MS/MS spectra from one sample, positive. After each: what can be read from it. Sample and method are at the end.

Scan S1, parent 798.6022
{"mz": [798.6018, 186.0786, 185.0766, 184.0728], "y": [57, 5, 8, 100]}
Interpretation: Ion formula C45H85NO8P+; adduct and structure open. Likely class: Glycerophospholipids. Estimated probability 0.99.
Assigned peaks: 184.0728 C5H15NO4P+; 798.6018 C45H85NO8P+ (precursor)

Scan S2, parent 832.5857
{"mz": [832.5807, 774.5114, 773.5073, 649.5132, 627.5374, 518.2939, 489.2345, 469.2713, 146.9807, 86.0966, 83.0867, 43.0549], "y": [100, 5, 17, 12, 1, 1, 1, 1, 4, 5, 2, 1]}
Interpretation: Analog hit: PC 36:4 | [M+Na]+ | delta +28.0313 | +C2H4. Formula C46H84NO8P, [M+Na]+. Most simply C2H4 more (chain two carbons longer, or two methyls), position undetermined. Treat the relationship as a lead only. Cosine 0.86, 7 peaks.
Assigned peaks: 86.0966 C5H12N+; 146.9807 C2H5NaO4P+; 832.5807 C46H84NNaO8P+ (precursor)

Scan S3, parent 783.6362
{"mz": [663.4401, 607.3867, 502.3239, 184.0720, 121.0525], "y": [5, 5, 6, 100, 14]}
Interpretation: Fragments are those of a sphingomyelin. Mass fits SM 40:3;O2, C45H87N2O6P, as [M+H]+. Only the total of carbons and double bonds is known.

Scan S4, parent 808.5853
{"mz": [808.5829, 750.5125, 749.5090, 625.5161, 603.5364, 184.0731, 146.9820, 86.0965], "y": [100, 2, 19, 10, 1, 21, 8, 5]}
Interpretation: Level 4: C44H84NO8P | [M+Na]+.
Assigned peaks: 86.0965 C5H12N+; 146.9820 C2H5NaO4P+; 749.5090 C41H75NaO8P+ (loss of C3H9N); 808.5829 C44H84NNaO8P+ (precursor)

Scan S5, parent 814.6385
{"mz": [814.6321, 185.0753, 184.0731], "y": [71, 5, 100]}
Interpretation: C46H89NO8P+; most likely C46H88NO8P as [M+H]+. No structure assigned. Likely class: Glycerophospholipids. Estimated probability 1.00.
Assigned peaks: 184.0731 C5H15NO4P+; 814.6321 C46H89NO8P+ (precursor)

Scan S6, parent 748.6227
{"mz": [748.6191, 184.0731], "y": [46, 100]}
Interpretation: Lipid: PC O-34:0 (C42H86NO7P, [M+H]+).
Assigned peaks: 184.0731 C5H15NO4P+; 748.6191 C42H87NO7P+ (precursor)

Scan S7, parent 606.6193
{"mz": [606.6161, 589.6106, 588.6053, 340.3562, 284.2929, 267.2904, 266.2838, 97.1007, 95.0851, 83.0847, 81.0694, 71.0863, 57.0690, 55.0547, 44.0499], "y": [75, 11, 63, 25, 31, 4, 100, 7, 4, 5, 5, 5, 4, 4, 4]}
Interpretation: Ion formula C40H80NO2+; adduct and structure open. Likely class: Sphingolipids. Estimated probability 1.00.
Assigned peaks: 44.0499 C2H6N+; 55.0547 C4H7+; 57.0690 C4H9+; 71.0863 C5H11+; 81.0694 C6H9+; 83.0847 C6H11+; 95.0851 C7H11+; 97.1007 C7H13+; 266.2838 C18H36N+; 340.3562 C22H46NO+; 588.6053 C40H78NO+ (loss of H2O); 606.6161 C40H80NO2+ (precursor)
Candidates for C40H79NO2 [M+H]+, with the chance of each: N-[(E,2S,3R)-3-hydroxyoctadec-4-en-2-yl]docosanamide, CCCCCCCCCCCCCC=CC(O)C(C)NC(=O)CCCCCCCCCCCCCCCCCCCCC 0.30; CCCCCCCCCCCCCC=CC(O)CCNC(=O)CCCCCCCCCCCCCCCCCCCCC (in silico) 0.03; CCCCCCCCCCCCCC=CCC(CO)NC(=O)CCCCCCCCCCCCCCCCCCCCC (in silico) 0.03; other 0.64

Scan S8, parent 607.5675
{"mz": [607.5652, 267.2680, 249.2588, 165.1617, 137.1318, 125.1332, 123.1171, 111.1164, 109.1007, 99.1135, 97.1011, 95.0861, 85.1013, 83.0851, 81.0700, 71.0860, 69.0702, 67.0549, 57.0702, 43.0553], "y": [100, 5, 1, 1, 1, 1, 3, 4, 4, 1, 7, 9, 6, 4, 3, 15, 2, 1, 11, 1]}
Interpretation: Ion formula C39H75O4+; adduct and structure open. Likely class: Glycerolipids. Estimated probability 1.00.
Assigned peaks: 57.0702 C4H9+; 67.0549 C5H7+; 69.0702 C5H9+; 71.0860 C5H11+; 81.0700 C6H9+; 83.0851 C6H11+; 85.1013 C6H13+; 95.0861 C7H11+; 97.1011 C7H13+; 109.1007 C8H13+; 111.1164 C8H15+; 123.1171 C9H15+; 125.1332 C9H17+; 137.1318 C10H17+; 267.2680 C18H35O+; 607.5652 C39H75O4+ (precursor)

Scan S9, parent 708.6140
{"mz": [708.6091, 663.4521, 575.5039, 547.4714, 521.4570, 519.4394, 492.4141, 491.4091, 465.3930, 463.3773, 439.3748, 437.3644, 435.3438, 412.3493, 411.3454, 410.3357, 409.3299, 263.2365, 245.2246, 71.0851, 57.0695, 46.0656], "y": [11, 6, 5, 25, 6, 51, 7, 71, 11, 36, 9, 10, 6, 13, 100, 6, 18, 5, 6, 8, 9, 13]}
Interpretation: Ion formula C43H82NO6+; adduct and structure open. Estimated probability 1.00.
Assigned peaks: 57.0695 C4H9+; 71.0851 C5H11+; 263.2365 C18H31O+; 409.3299 C25H45O4+; 411.3454 C25H47O4+; 463.3773 C29H51O4+; 465.3930 C29H53O4+; 491.4091 C31H55O4+; 519.4394 C33H59O4+ (loss of C10H23NO2); 521.4570 C33H61O4+ (loss of C10H21NO2); 547.4714 C35H63O4+ (loss of C8H19NO2); 575.5039 C37H67O4+ (loss of C6H15NO2); 708.6091 C43H82NO6+ (precursor)

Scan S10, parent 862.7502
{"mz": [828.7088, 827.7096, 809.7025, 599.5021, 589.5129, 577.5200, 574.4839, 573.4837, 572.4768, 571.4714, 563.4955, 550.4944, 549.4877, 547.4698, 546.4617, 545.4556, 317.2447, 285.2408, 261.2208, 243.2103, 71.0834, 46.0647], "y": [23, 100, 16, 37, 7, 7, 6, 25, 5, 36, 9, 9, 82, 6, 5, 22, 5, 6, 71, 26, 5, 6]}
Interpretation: Ion formula C53H100NO7+; adduct and structure open. Likely class: Glycerolipids. Estimated probability 0.94.
Assigned peaks: 243.2103 C18H27+; 261.2208 C18H29O+; 545.4556 C35H61O4+; 547.4698 C35H63O4+; 549.4877 C35H65O4+; 574.4839 C36H64NO4+; 577.5200 C37H69O4+; 809.7025 C53H93O5+ (loss of 2 H2O + NH3); 827.7096 C53H95O6+ (loss of H2O + NH3); 828.7088 C52H94NO6+ (loss of CH6O)

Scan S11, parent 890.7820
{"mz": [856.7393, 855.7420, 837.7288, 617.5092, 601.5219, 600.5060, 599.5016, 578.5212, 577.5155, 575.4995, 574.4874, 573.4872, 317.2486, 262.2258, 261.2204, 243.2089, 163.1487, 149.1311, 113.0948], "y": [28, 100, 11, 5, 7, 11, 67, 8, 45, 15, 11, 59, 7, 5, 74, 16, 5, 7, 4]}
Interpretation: Ion formula C55H104NO7+; adduct and structure open. Likely class: Glycerolipids. Estimated probability 0.98.
Assigned peaks: 163.1487 C12H19+; 261.2204 C18H29O+; 573.4872 C37H65O4+; 837.7288 C55H97O5+ (loss of 2 H2O + NH3); 855.7420 C55H99O6+ (loss of H2O + NH3); 856.7393 C54H98NO6+ (loss of CH6O)

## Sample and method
Source: Homo sapiens
Mass spectrometer: 6545 Q-TOF LC/MS
Study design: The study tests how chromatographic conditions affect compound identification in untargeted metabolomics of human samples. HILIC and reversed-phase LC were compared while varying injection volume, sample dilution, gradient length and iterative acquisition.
Sample metadata: dose: 10 uL injection
Study: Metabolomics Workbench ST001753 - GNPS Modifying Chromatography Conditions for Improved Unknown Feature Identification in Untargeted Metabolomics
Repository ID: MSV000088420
